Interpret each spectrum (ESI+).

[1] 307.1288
strong (>30%): 85.029 [C4H5O2+] 103.039 [C4H7O3+] 127.039 [C6H7O3+] 136.076 [C8H10NO+] 307.129 [precursor]
medium (5-30%): 69.034 [C4H5O+] 81.034 [C5H5O+] 97.029 [C5H5O2+] 99.044 [C5H7O2+] 154.050 [C7H8NO3+]
ID: Best ion formula, uncertain: C15H19N2O5+. Confidence 0.78. Collision energy 27.5.

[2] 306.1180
strong (>30%): 70.066 [C4H8N+] 112.076 [C6H10NO+]
medium (5-30%): 67.055 [C5H7+] 113.060 [C6H9O2+] 140.070 [C7H10NO2+] 186.076 [C8H12NO4+] 210.076 [C10H12NO4+] 246.097 [C10H16NO6+] 288.107 306.117 [precursor]
ID: Ion formula C12H20NO8+; adduct and structure open. Confidence 0.99. Collision energy 27.5.

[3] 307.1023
strong (>30%): 69.034 [C4H5O+] 81.034 [C5H5O+] 85.029 [C4H5O2+] 99.045 [C5H7O2+] 103.039 [C4H7O3+] 109.029 [C6H5O2+] 127.039 [C6H7O3+]
medium (5-30%): 97.029 [C5H5O2+] 145.050 [C6H9O4+] 187.061 [C8H11O5+]
ID: Level 4: C12H19O9+. Collision energy 27.5.

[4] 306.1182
strong (>30%): 70.066 [C4H8N+] 112.076 [C6H10NO+]
medium (5-30%): 67.055 [C5H7+] 95.050 [C6H7O+] 113.060 [C6H9O2+] 137.060 [C8H9O2+] 158.081 [C7H12NO3+] 186.076 [C8H12NO4+] 210.076 [C10H12NO4+] 246.097 [C10H16NO6+]
ID: Ion formula C12H20NO8+; adduct and structure open. Confidence 0.99. Collision energy 27.5.

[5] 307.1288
strong (>30%): 85.029 [C4H5O2+] 103.039 [C4H7O3+] 127.039 [C6H7O3+] 136.076 [C8H10NO+] 307.129 [precursor]
medium (5-30%): 69.034 [C4H5O+] 81.034 [C5H5O+] 97.029 [C5H5O2+] 99.044 [C5H7O2+] 154.050 [C7H8NO3+]
ID: Best ion formula, uncertain: C15H19N2O5+. Confidence 0.78. Collision energy 27.5.

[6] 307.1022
strong (>30%): 85.029 [C4H5O2+] 99.044 [C5H7O2+] 103.039 [C4H7O3+] 127.039 [C6H7O3+]
medium (5-30%): 69.034 [C4H5O+] 81.034 [C5H5O+] 97.029 [C5H5O2+] 109.029 [C6H5O2+] 145.049 [C6H9O4+] 289.119
ID: Ion formula C12H19O9+; adduct and structure open. Confidence 1.00. Collision energy 27.5.
Possible structures (probability): CC(O)(CC(=O)O)CC(=O)OCC1OC(O)C(O)C(O)C1O as [M+H-H2O]+ 30% | OCC1=CC(O)C(O)C(OC2C(CO)OC(O)C(O)C2O)O1 as [M+H-H2O]+ 4% | CC(=O)OCC1OC(OC2COC(=O)C2)C(O)C(O)C1O as [M+H]+ (in silico) 4% | none of these 62%

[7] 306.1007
strong (>30%): 144.048 [C6H10NOS+]
medium (5-30%): 69.034 [C4H5O+] 70.066 [C4H8N+] 85.029 [C4H5O2+] 99.027 [C5H7S+] 126.037 [C6H8NS+] 137.060 [C8H9O2+] 220.097 [C12H14NO3+] 306.100 [precursor]
weak (<5%): 237.124
ID: C12H20NO6S+; most likely C12H19NO6S as [M+H]+. No structure assigned. Confidence 0.93. Collision energy 27.5.
Possible structures for C12H19NO6S [M+H]+ (probability): Cc1ncsc1CCOC1OC(CO)C(O)C(O)C1O (in silico) 21% | Cc1csc(CCOC2OC(CO)C(O)C(O)C2O)n1 3% | none of these 76%

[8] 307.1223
strong (>30%): 122.071 [C6H8N3+] 144.048 [C6H10NOS+] 164.082 [C8H10N3O+]
medium (5-30%): 81.045 [C4H5N2+] 84.045 [C4H6NO+] 85.029 [C4H5O2+] 97.029 [C5H5O2+] 99.045 [C5H7O2+] 127.039 307.124 [precursor]
ID: C14H19N4O2S+; most likely C14H19N4O2S as [M]+. No structure assigned. Class: Diazines. Confidence 0.94. Collision energy 27.5.
Possible structures for C14H19N4O2S [M]+ (probability): CC(=O)Nc1nc(C)ncc1C[n+]1csc(CCO)c1C (in silico) 20% | CC(=O)OCCc1sc[n+](Cc2cnc(C)nc2N)c1C 9% | CC(=O)Nc1ccc(C[n+]2csc(CCO)c2C)c(N)n1 3% | none of these 68%

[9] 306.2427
strong (>30%): 57.071 [C4H9+] 107.050 [C7H7O+] 137.060 [C8H9O2+] 194.118 [C11H16NO2+] 250.180 [C15H24NO2+]
medium (5-30%): 88.076 [C4H10NO+] 163.112 [C11H15O+] 219.175 [C15H23O+] 306.243 [precursor]
ID: Ion formula C19H32NO2+; adduct and structure open. Class: Benzene and substituted derivatives. Confidence 1.00. Collision energy 27.5.

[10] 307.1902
strong (>30%): 67.055 [C5H7+] 91.055 [C7H7+] 105.070 [C8H9+] 117.070 [C9H9+] 119.086 [C9H11+] 131.086 [C10H11+] 145.101 [C11H13+] 147.117 [C11H15+] 159.117 [C12H15+] 307.190 [precursor]
ID: Ion formula C18H27O4+; adduct and structure open. Confidence 0.98. Collision energy 27.5.

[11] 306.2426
strong (>30%): 219.174 [C15H23O+]
medium (5-30%): 88.076 [C4H10NO+] 203.143 [C14H19O+]
ID: Ion formula C19H32NO2+; adduct and structure open. Class: Benzene and substituted derivatives. Confidence 0.99. Collision energy 27.5.

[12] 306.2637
strong (>30%): 132.102 [C6H14NO2+] 306.263 [precursor]
medium (5-30%): 57.071 [C4H9+] 70.066 [C4H8N+] 88.076 [C4H10NO+] 114.091 [C6H12NO+] 200.201 [C12H26NO+]
weak (<5%): 103.039 [C4H7O3+] 176.128 [C8H18NO3+] 194.139 [C8H20NO4+]
ID: C16H36NO4+; most likely C16H36NO4 as [M]+. No structure assigned. Confidence 0.95. Collision energy 27.5.
Possible structures for C16H36NO4 [M]+ (probability): CCCCCCCC[N+](CCO)(CCO)CCOCCO (in silico) 20% | none of these 80%

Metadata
Species named by the depositors: Marchantia polymorpha
MS platform: Q Exactive
Data set: Reference metabolome of Marchantia polymorpha, several tissues, redundant spectra removed
